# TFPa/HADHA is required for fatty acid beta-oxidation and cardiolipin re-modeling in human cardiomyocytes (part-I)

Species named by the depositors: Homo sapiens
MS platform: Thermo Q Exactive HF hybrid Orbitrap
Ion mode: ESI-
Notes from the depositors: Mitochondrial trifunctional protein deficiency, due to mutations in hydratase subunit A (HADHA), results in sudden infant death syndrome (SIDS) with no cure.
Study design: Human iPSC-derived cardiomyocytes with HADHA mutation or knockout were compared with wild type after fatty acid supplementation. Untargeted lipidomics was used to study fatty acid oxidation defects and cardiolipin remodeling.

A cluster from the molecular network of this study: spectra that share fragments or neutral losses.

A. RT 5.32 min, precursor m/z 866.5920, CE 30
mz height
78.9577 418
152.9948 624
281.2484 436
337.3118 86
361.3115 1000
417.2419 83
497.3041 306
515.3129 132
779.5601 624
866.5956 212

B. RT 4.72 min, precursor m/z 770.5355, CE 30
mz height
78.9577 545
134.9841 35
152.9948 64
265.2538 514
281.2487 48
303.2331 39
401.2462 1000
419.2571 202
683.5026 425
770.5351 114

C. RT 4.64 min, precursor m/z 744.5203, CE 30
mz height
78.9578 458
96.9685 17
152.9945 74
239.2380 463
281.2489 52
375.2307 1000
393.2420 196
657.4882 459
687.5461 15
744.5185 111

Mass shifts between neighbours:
B vs C: delta m/z 26.0152, +C2H2
A vs C: delta m/z 122.0716, +C8H10O

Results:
C: Likely formula C40H76NO9P ([M-H]-, ion C40H75NO9P-).
B: Likely formula C42H78NO9P ([M-H]-, ion C42H77NO9P-).
A: [M-H]- of PS 18:1_24:3, C48H86NO10P (rule-based lipid annotation).
